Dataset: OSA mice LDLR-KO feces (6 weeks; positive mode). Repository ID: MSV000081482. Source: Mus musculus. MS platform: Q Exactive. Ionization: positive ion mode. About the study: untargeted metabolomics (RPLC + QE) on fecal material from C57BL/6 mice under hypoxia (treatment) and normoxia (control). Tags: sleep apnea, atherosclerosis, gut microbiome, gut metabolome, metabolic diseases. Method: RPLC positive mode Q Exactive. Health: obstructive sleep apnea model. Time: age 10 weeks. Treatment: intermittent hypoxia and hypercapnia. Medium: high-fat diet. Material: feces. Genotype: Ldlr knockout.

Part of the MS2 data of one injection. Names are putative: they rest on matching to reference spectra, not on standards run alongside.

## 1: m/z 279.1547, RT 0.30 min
70.0655, 7 C4H8N+
72.0811, 10 C4H10N+
81.0337, 32 C5H5O+
82.0653, 7 C5H8N+
84.0809, 100 C5H10N+
86.0965, 10 C5H12N+
96.0444, 13 C5H6NO+
97.0285, 10 C5H5O2+
98.0601, 12 C5H8NO+
128.0708, 88 C6H10NO2+
130.0865, 49 C6H12NO2+
147.1130, 12 C6H15N2O2+
164.1071, 13 C10H14NO+
180.0657, 17 C9H10NO3+ (loss of C2H13NO3)
225.1234, 45 C11H17N2O3+ (loss of 3 H2O)
226.0711, 13
243.1338, 16 C11H19N2O4+ (loss of 2 H2O)
244.0815, 13
261.1445, 9 C11H21N2O5+ (loss of H2O)
262.0919, 23
262.1277, 8 C11H20NO6+ (loss of NH3)
279.1550, 33 precursor
Annotation?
C11H23N2O6+; most likely C11H22N2O6 as [M+H]+. No structure assigned. Class: Carboxylic acids and derivatives.
Ranked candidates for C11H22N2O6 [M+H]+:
  NC(CCCCNCC(=O)C(O)C(O)CO)C(=O)O, p=0.40
  NC(CCCCNCC1(O)OCC(O)C1O)C(=O)O, p=0.23
  other, p=0.37

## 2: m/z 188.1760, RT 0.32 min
60.0812, 6 C3H10N+
70.0654, 3 C4H8N+
72.0810, 100 C4H10N+
73.0843, 4
84.0809, 32 C5H10N+
86.0964, 13 C5H12N+
100.0757, 49 C5H10NO+ (loss of C4H12N2)
101.0789, 3
114.0914, 5 C6H12NO+ (loss of C3H10N2)
117.1023, 8 C5H13N2O+ (loss of C4H9N)
118.0863, 8
126.0915, 8
128.0707, 2
129.1024, 15 C6H13N2O+ (loss of C3H9N)
130.0864, 24
143.1181, 4 C7H15N2O+ (loss of C2H7N)
144.1023, 3
147.1130, 4
171.1491, 21 C9H19N2O+ (loss of NH3)
172.0967, 3
172.1528, 3
188.1759, 17 precursor
Best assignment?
[M+H]+ of N1-Acetylspermidine (C9H21N3O); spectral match. N(CCCNCCCCN)C(C)=O

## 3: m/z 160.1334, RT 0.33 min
58.0656, 7 C3H8N+
59.0734, 4
60.0812, 21 C3H10N+
70.0654, 9 C4H8N+ (loss of C4H10O2)
72.0447, 3 C3H6NO+ (loss of C5H12O)
72.0810, 5 C4H10N+ (loss of C4H8O2)
84.0445, 15 C4H6NO+ (loss of C4H12O)
84.0809, 8 C5H10N+ (loss of C3H8O2)
86.0965, 5 C5H12N+ (loss of C3H6O2)
87.0441, 4 C4H7O2+ (loss of C4H11N)
90.0550, 9 C3H8NO2+ (loss of C5H10)
98.0601, 4 C5H8NO+ (loss of C3H10O)
101.0598, 8 C5H9O2+ (loss of C3H9N)
102.0550, 7 C4H8NO2+ (loss of C4H10)
113.0710, 4
116.0707, 10 C5H10NO2+ (loss of C3H8)
130.0501, 3
130.0865, 4 C6H12NO2+ (loss of C2H6)
133.0348, 8
144.0658, 4
144.1020, 3 C7H14NO2+ (loss of CH4)
160.1332, 100 precursor
Annotation?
Ion formula C8H18NO2+; adduct and structure open.

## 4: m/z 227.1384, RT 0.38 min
70.0654, 62 C4H8N+
72.0811, 38 C4H10N+
84.0445, 24 C4H6NO+
84.0809, 47 C5H10N+
86.0965, 54 C5H12N+
110.0714, 100
112.0506, 92
114.0663, 37
116.0707, 69 C5H10NO2+
129.1024, 24 C6H13N2O+ (loss of C5H6O2)
130.0866, 9 C6H12NO2+ (loss of C5H7NO)
137.1076, 28 C8H13N2+ (loss of C3H6O3)
139.0395, 9 C7H7O3+ (loss of C4H12N2)
141.1024, 13 C7H13N2O+ (loss of C4H6O2)
156.0768, 31
169.0972, 62 C8H13N2O2+ (loss of C3H6O)
182.0936, 12
183.1123, 12 C9H15N2O2+ (loss of C2H4O)
209.1277, 24 C11H17N2O2+ (loss of H2O)
210.0748, 10
211.1040, 16
227.1378, 93 precursor
What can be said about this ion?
Level 4: C11H18N2O3 | [M+H]+.

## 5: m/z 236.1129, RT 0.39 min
60.0448, 7 C2H6NO+
70.0654, 10 C4H8N+
72.0810, 14 C4H10N+
84.0445, 9 C4H6NO+
84.0809, 18 C5H10N+
86.0601, 17 C4H8NO+
86.0964, 9 C5H12N+
87.0441, 17 C4H7O2+
97.0284, 15 C5H5O2+
98.0601, 17 C5H8NO+
114.0549, 6 C5H8NO2+
116.0707, 6 C5H10NO2+
126.0551, 16 C6H8NO2+
130.0865, 7 C6H12NO2+
138.0552, 24 C7H8NO2+ (loss of C2H10O4)
144.0657, 10 C6H10NO3+ (loss of C3H8O3)
164.0705, 9 C9H10NO2+ (loss of H8O4)
182.0814, 28 C9H12NO3+ (loss of 3 H2O)
200.0921, 34 C9H14NO4+ (loss of 2 H2O)
218.1024, 100 C9H16NO5+ (loss of H2O)
219.1057, 12
236.1132, 18 precursor
Best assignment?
C9H18NO6+; most likely C9H17NO6 as [M+H]+. No structure assigned.
